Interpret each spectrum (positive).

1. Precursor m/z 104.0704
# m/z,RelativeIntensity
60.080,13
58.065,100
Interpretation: C4H10NO2+; most likely C4H9NO2 as [M+H]+. No structure assigned. Likely class: Carboxylic acids and derivatives. Retention 1.1 min.
Ranked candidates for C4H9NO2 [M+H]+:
- 2-aminobutyric acid, CCC(N)C(=O)O (14%)
- Dimethylglycine, CN(C)CC(=O)O (4%)
- N-Ethylglycine, CCNCC(=O)O (3%)
- not listed (79%)
Annotated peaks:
- 58.065 = C3H8N+ loss of CH2O2
- 60.080 = C3H10N+ loss of CO2

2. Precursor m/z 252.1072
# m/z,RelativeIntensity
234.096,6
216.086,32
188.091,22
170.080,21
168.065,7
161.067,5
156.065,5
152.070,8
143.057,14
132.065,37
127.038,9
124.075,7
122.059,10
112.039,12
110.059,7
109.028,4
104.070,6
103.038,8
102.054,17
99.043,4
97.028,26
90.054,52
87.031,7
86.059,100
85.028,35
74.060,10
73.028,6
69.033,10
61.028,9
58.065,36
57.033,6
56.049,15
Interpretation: Composition C9H18NO7+; not identified further. Retention 1.1 min.
Annotated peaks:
- 56.049 = C3H6N+
- 57.033 = C3H5O+
- 58.065 = C3H8N+
- 61.028 = C2H5O2+
- 69.033 = C4H5O+
- 73.028 = C3H5O2+
- 74.060 = C3H8NO+
- 85.028 = C4H5O2+
- 86.059 = C4H8NO+
- 90.054 = C3H8NO2+
- 97.028 = C5H5O2+
- 99.043 = C5H7O2+
- 102.054 = C4H8NO2+
- 103.038 = C4H7O3+
- 104.070 = C4H10NO2+
- 109.028 = C6H5O2+
- 110.059 = C6H8NO+
- 112.039 = C5H6NO2+
- 122.059 = C7H8NO+
- 124.075 = C7H10NO+
- 127.038 = C6H7O3+
- 132.065 = C5H10NO3+
- 152.070 = C8H10NO2+
- 156.065 = C7H10NO3+ loss of C2H8O4
- 168.065 = C8H10NO3+ loss of CH8O4
- 170.080 = C8H12NO3+ loss of CH6O4
- 188.091 = C8H14NO4+ loss of CH2O2 + H2O
- 216.086 = C9H14NO5+ loss of 2 H2O
- 234.096 = C9H16NO6+ loss of H2O

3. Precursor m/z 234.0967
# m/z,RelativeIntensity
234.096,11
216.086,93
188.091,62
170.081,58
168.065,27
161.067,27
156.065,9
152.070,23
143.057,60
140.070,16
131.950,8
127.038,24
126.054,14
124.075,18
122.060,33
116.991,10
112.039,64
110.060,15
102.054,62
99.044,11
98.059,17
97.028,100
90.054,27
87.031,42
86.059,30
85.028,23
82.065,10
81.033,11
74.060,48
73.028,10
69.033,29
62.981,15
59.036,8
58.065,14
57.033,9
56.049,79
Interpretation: Composition C9H16NO6+; not identified further. Likely class: Carboxylic acids and derivatives. Retention 1.1 min.
Annotated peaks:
- 56.049 = C3H6N+
- 57.033 = C3H5O+
- 58.065 = C3H8N+
- 69.033 = C4H5O+
- 73.028 = C3H5O2+
- 74.060 = C3H8NO+
- 81.033 = C5H5O+
- 82.065 = C5H8N+
- 85.028 = C4H5O2+
- 86.059 = C4H8NO+
- 90.054 = C3H8NO2+
- 97.028 = C5H5O2+
- 98.059 = C5H8NO+
- 99.044 = C5H7O2+
- 102.054 = C4H8NO2+
- 110.060 = C6H8NO+
- 112.039 = C5H6NO2+
- 122.060 = C7H8NO+
- 124.075 = C7H10NO+
- 126.054 = C6H8NO2+
- 127.038 = C6H7O3+
- 140.070 = C7H10NO2+ loss of C2H6O4
- 152.070 = C8H10NO2+ loss of CH6O4
- 156.065 = C7H10NO3+ loss of C2H6O3
- 168.065 = C8H10NO3+ loss of CH6O3
- 170.081 = C8H12NO3+ loss of CH2O2 + H2O
- 188.091 = C8H14NO4+ loss of CH2O2
- 216.086 = C9H14NO5+ loss of H2O
- 234.096 = C9H16NO6+ (precursor)

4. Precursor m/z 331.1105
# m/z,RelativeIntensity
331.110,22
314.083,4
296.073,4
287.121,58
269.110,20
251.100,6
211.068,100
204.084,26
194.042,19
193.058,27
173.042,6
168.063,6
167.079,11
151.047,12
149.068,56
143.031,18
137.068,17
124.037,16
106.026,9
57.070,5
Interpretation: C11H20N2NaO8+; most likely C11H20N2O8 as [M+Na]+. No structure assigned. Likely class: Carboxylic acids and derivatives. Retention 1.1 min.
Ranked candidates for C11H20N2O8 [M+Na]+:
- NC(=O)CCC(NC(C=O)C(O)C(O)C(O)CO)C(=O)O (in silico) (18%)
- not listed (82%)
Annotated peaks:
- 57.070 = C4H9+
- 106.026 = C4H5NNaO+
- 124.037 = C4H7NNaO2+
- 137.068 = C5H10N2NaO+
- 143.031 = C4H8NaO4+
- 149.068 = C6H10N2NaO+
- 151.047 = C5H8N2NaO2+
- 167.079 = C6H12N2NaO2+
- 168.063 = C6H11NNaO3+
- 173.042 = C5H10NaO5+
- 193.058 = C7H10N2NaO3+
- 194.042 = C7H9NNaO4+
- 204.084 = C6H15NNaO5+
- 211.068 = C7H12N2NaO4+
- 314.083 = C11H17NNaO8+ loss of NH3
- 331.110 = C11H20N2NaO8+ (precursor)

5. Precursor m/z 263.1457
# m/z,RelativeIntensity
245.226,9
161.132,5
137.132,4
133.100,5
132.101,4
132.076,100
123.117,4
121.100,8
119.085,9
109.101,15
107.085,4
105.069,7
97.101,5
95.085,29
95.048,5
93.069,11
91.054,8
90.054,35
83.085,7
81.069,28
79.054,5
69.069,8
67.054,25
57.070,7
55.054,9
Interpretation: Composition C8H19N6O4+; not identified further. Retention 1.2 min.
Annotated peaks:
- 55.054 = C4H7+
- 57.070 = C4H9+
- 90.054 = C3H8NO2+
- 132.076 = C4H10N3O2+

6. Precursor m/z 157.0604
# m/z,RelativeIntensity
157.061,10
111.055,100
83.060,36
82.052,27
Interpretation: Composition C6H9N2O3+; not identified further. Likely class: Azoles. Retention 1.2 min.
Annotated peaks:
- 83.060 = C4H7N2+ loss of C2H2O3
- 111.055 = C5H7N2O+ loss of CH2O2
- 157.061 = C6H9N2O3+ (precursor)

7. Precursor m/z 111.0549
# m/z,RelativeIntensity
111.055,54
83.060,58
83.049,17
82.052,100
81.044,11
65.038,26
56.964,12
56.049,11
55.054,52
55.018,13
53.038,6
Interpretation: Composition C5H7N2O+; not identified further. Likely class: Azoles. May be an in-source fragment. Retention 1.2 min.
Annotated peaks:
- 53.038 = C4H5+ loss of CH2N2O
- 55.018 = C3H3O+ loss of C2H4N2
- 55.054 = C4H7+ loss of CN2O
- 56.049 = C3H6N+ loss of C2HNO
- 81.044 = C4H5N2+ loss of CH2O
- 83.060 = C4H7N2+ loss of CO
- 111.055 = C5H7N2O+ (precursor)

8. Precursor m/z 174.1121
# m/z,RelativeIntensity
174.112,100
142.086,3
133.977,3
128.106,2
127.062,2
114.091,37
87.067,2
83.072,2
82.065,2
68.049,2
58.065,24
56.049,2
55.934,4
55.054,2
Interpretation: Composition C8H16NO3+; not identified further. Retention 1.2 min.
Ranked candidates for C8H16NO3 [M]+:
- COC(=O)C1C(O)CC[N+]1(C)C (in silico) (6%)
- COC(=O)C1CC(O)C[N+]1(C)C (in silico) (5%)
- (4,4-dimethylmorpholin-4-ium-2-yl) acetate, CC(=O)OC1C[N+](C)(C)CCO1 (3%)
- not listed (86%)
Annotated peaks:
- 55.054 = C4H7+
- 56.049 = C3H6N+
- 58.065 = C3H8N+
- 68.049 = C4H6N+
- 82.065 = C5H8N+ loss of C3H8O3
- 114.091 = C6H12NO+ loss of C2H4O2
- 128.106 = C7H14NO+ loss of CH2O2
- 142.086 = C7H12NO2+ loss of CH4O
- 174.112 = C8H16NO3+ (precursor)

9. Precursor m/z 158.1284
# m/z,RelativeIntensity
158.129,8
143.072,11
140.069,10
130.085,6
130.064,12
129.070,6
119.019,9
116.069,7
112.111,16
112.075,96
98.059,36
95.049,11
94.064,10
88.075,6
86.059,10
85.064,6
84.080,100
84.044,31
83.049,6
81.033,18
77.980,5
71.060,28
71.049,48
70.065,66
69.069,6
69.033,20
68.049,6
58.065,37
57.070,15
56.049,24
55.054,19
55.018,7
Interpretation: Composition C7H16N3O+; not identified further. May be an in-source fragment. Retention 1.2 min.
Annotated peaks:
- 55.018 = C3H3O+
- 55.054 = C4H7+
- 56.049 = C3H6N+
- 57.070 = C4H9+
- 58.065 = C3H8N+
- 68.049 = C4H6N+ loss of C3H10N2O
- 69.033 = C4H5O+ loss of C3H11N3
- 69.069 = C5H9+ loss of C2H7N3O
- 70.065 = C4H8N+ loss of C3H8N2O
- 71.049 = C4H7O+ loss of C3H9N3
- 71.060 = C3H7N2+ loss of C4H9NO
- 81.033 = C5H5O+ loss of C2H11N3
- 83.049 = C5H7O+ loss of C2H9N3
- 84.044 = C4H6NO+ loss of C3H10N2
- 84.080 = C5H10N+ loss of C2H6N2O
- 85.064 = C5H9O+ loss of C2H7N3
- 86.059 = C4H8NO+ loss of C3H8N2
- 88.075 = C4H10NO+ loss of C3H6N2
- 94.064 = C6H8N+ loss of CH8N2O
- 98.059 = C5H8NO+ loss of C2H8N2
- 112.075 = C6H10NO+ loss of CH6N2
- 158.129 = C7H16N3O+ (precursor)

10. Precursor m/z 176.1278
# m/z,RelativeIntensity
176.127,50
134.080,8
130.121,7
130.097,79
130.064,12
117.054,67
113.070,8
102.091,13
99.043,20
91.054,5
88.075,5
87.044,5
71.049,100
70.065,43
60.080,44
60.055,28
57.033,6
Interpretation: Composition C8H18NO3+; not identified further. Retention 1.3 min.
Annotated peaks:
- 57.033 = C3H5O+
- 60.080 = C3H10N+
- 70.065 = C4H8N+
- 71.049 = C4H7O+
- 87.044 = C4H7O2+ loss of C4H11NO
- 88.075 = C4H10NO+ loss of C4H8O2
- 91.054 = C7H7+ loss of CH11NO3
- 99.043 = C5H7O2+ loss of C3H11NO
- 102.091 = C5H12NO+ loss of C3H6O2
- 117.054 = C5H9O3+ loss of C3H9N
- 130.121 = C7H16NO+ loss of CH2O2
- 134.080 = C5H12NO3+ loss of C3H6
- 176.127 = C8H18NO3+ (precursor)

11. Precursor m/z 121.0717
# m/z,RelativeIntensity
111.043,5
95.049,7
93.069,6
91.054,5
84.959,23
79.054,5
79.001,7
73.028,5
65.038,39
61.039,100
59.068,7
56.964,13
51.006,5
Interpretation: Composition C2H9N4O2+; not identified further. Retention 1.3 min.

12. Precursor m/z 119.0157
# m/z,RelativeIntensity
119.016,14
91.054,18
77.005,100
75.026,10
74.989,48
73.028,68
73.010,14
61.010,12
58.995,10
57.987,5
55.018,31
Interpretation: Composition C4H7O2S+; not identified further. This ion alone may not settle the call. Retention 1.3 min.
Annotated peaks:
- 55.018 = C3H3O+ loss of CH4OS
- 58.995 = C2H3S+ loss of C2H4O2
- 61.010 = C2H5S+ loss of C2H2O2
- 73.010 = C3H5S+ loss of CH2O2
- 73.028 = C3H5O2+ loss of CH2S
- 74.989 = C2H3OS+ loss of C2H4O
- 75.026 = C3H7S+ loss of CO2
- 77.005 = C2H5OS+ loss of C2H2O
- 119.016 = C4H7O2S+ (precursor)

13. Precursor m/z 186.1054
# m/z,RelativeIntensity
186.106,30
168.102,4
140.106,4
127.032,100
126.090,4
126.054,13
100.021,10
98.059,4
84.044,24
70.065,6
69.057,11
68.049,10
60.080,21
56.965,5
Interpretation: Composition C8H16N3S+; not identified further. May be an in-source fragment. Retention 1.3 min.
Annotated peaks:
- 60.080 = C3H10N+
- 68.049 = C4H6N+
- 70.065 = C4H8N+
- 100.021 = C4H6NS+ loss of C4H10N2
- 127.032 = C5H7N2S+ loss of C3H9N
- 186.106 = C8H16N3S+ (precursor)

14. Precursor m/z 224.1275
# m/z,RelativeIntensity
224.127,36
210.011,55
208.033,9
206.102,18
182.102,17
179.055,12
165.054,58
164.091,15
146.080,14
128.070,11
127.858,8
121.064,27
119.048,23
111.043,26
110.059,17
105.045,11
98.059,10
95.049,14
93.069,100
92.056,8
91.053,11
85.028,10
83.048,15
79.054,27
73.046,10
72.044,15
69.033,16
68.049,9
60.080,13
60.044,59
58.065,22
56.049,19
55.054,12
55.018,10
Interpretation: Composition C12H18NO3+; not identified further. Retention 1.3 min.
Annotated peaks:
- 55.018 = C3H3O+
- 55.054 = C4H7+
- 56.049 = C3H6N+
- 58.065 = C3H8N+
- 60.044 = C2H6NO+
- 60.080 = C3H10N+
- 68.049 = C4H6N+
- 69.033 = C4H5O+
- 72.044 = C3H6NO+
- 79.054 = C6H7+
- 83.048 = C5H7O+
- 85.028 = C4H5O2+
- 91.053 = C7H7+
- 93.069 = C7H9+
- 95.049 = C6H7O+
- 98.059 = C5H8NO+
- 110.059 = C6H8NO+
- 111.043 = C6H7O2+
- 119.048 = C8H7O+
- 121.064 = C8H9O+
- 128.070 = C6H10NO2+ loss of C6H8O
- 146.080 = C6H12NO3+ loss of C6H6
- 165.054 = C9H9O3+ loss of C3H9N
- 224.127 = C12H18NO3+ (precursor)

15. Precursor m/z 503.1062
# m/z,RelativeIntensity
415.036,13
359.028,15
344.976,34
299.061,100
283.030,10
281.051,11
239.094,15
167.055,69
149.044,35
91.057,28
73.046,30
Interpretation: Unassigned. Retention 1.3 min.

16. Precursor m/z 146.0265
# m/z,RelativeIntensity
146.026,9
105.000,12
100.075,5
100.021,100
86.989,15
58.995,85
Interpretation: Composition C5H8NO2S+; not identified further. Likely class: Carboxylic acids and derivatives. May be an in-source fragment. Retention 1.3 min.
Annotated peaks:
- 58.995 = C2H3S+ loss of C3H5NO2
- 86.989 = C3H3OS+ loss of C2H5NO
- 100.021 = C4H6NS+ loss of CH2O2
- 105.000 = C3H5O2S+ loss of C2H3N
- 146.026 = C5H8NO2S+ (precursor)

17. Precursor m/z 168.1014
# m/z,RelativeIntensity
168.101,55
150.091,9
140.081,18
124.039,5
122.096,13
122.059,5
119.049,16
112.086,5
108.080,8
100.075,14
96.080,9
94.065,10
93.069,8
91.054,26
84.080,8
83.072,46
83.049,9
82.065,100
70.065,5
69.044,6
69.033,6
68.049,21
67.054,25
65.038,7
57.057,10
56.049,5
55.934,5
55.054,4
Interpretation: Composition C9H14NO2+; not identified further. Retention 1.3 min.
Annotated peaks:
- 55.054 = C4H7+
- 56.049 = C3H6N+
- 65.038 = C5H5+
- 67.054 = C5H7+
- 68.049 = C4H6N+
- 69.033 = C4H5O+ loss of C5H9NO
- 70.065 = C4H8N+ loss of C5H6O2
- 82.065 = C5H8N+ loss of C4H6O2
- 83.049 = C5H7O+ loss of C4H7NO
- 84.080 = C5H10N+ loss of C4H4O2
- 91.054 = C7H7+ loss of C2H7NO2
- 93.069 = C7H9+ loss of C2H5NO2
- 94.065 = C6H8N+ loss of C3H6O2
- 96.080 = C6H10N+ loss of C3H4O2
- 100.075 = C5H10NO+ loss of C4H4O
- 108.080 = C7H10N+ loss of C2H4O2
- 119.049 = C8H7O+ loss of CH7NO
- 122.059 = C7H8NO+ loss of C2H6O
- 122.096 = C8H12N+ loss of CH2O2
- 124.039 = C6H6NO2+ loss of C3H8
- 150.091 = C9H12NO+ loss of H2O
- 168.101 = C9H14NO2+ (precursor)

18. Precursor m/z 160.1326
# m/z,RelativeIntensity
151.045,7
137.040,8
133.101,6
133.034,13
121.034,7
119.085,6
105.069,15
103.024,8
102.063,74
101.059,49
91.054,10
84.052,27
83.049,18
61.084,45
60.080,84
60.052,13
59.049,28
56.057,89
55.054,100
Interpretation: Composition C8H18NO2+; not identified further. Retention 1.4 min.
Annotated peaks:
- 55.054 = C4H7+
- 59.049 = C3H7O+
- 60.080 = C3H10N+
- 83.049 = C5H7O+ loss of C3H11NO
- 101.059 = C5H9O2+ loss of C3H9N

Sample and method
Species: Homo sapiens
Instrument: Orbitrap Fusion Lumos
Study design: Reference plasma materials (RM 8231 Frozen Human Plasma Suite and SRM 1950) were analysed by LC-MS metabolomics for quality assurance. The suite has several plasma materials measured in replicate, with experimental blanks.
Extract: cold ethanol protein precipitation
Method: C18 HSS T3, positive mode
Material: plasma (NIST SRM 1950)
Study: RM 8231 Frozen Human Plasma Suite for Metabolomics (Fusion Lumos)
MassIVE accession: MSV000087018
